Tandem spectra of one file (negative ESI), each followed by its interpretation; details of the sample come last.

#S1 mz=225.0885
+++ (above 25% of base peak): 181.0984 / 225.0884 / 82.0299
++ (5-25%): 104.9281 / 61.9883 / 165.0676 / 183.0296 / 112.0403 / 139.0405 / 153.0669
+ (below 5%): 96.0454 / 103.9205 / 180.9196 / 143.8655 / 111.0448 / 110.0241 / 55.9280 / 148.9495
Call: Ion formula C10H13N2O4-; adduct and structure open. Class: Carboxylic acids and derivatives. (p = 1.00). Observed at 190 s. CE 30.
Peaks: 82.0299: C4H4NO-; 96.0454: C5H6NO-; 112.0403: C5H6NO2-; 139.0405: C7H7O3-; 153.0669: C7H9N2O2-; 165.0676: C8H9N2O2-; 181.0984: C9H13N2O2-; 225.0884: C10H13N2O4- precursor

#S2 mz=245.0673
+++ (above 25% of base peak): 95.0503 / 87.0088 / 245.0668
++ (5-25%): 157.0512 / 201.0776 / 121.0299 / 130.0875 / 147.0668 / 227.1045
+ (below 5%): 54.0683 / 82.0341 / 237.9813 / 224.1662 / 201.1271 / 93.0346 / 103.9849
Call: Ion formula C10H13O7-; adduct and structure open. (p = 0.98). Observed at 118 s. CE 30.
Peaks: 87.0088: C3H3O3-; 93.0346: C6H5O-; 95.0503: C6H7O-; 121.0299: C7H5O2-; 147.0668: C6H11O4-; 157.0512: C7H9O4-; 201.0776: C9H13O5-; 245.0668: C10H13O7- precursor

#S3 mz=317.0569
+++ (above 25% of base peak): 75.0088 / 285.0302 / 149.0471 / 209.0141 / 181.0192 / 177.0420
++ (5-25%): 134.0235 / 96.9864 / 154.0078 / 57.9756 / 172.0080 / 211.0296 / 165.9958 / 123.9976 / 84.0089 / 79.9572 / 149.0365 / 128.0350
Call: Formula only (level 4): C10H14N4O6S, [M-H]-. Observed at 119 s. CE 30.
Peaks: 57.9756: CNS-; 75.0088: C2H3O3-; 84.0089: C3H2NO2-; 96.9864: C3HN2S-; 123.9976: C4H2N3S-; 128.0350: C5H6NO3-; 149.0365: C7H5N2O2-; 149.0471: C6H5N4O-; 154.0078: C5H4N3OS-; 172.0080: C6H6NO3S-; 177.0420: C7H5N4O2-; 181.0192: C6H5N4OS-; 209.0141: C7H5N4O2S-; 211.0296: C7H7N4O2S-; 285.0302: C9H9N4O5S-

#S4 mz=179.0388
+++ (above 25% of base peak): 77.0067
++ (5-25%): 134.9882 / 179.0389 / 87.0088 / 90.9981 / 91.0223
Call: Likely formula C6H12O4S ([M-H]-, ion C6H11O4S-). (p = 0.98). Observed at 132 s. CE 30.
Peaks: 77.0067: C2H5OS-; 87.0088: C3H3O3-; 91.0223: C3H7OS-; 179.0389: C6H11O4S- precursor
Ranked candidates for C6H12O4S [M-H]-: 2-hydroxy-3-(2-hydroxyethylsulfanyl)-2-methylpropanoic acid, CC(O)(CSCCO)C(=O)O (14%); 2-hydroxy-4-(2-hydroxyethylsulfanyl)butanoic acid, O=C(O)C(O)CCSCCO (12%); O=C(O)C(O)CSCCCO (in silico) (5%); other (69%)

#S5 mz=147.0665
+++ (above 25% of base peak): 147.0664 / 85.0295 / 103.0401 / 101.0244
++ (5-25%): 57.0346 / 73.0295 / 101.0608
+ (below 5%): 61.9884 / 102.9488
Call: Ion formula C6H11O4-; adduct and structure open. (p = 1.00). Observed at 127 s. CE 30.
Peaks: 57.0346: C3H5O-; 73.0295: C3H5O2-; 85.0295: C4H5O2-; 101.0244: C4H5O3-; 101.0608: C5H9O2-; 103.0401: C4H7O3-; 147.0664: C6H11O4- precursor

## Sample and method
Acquired on: Thermo Scientific Q Exactive Plus
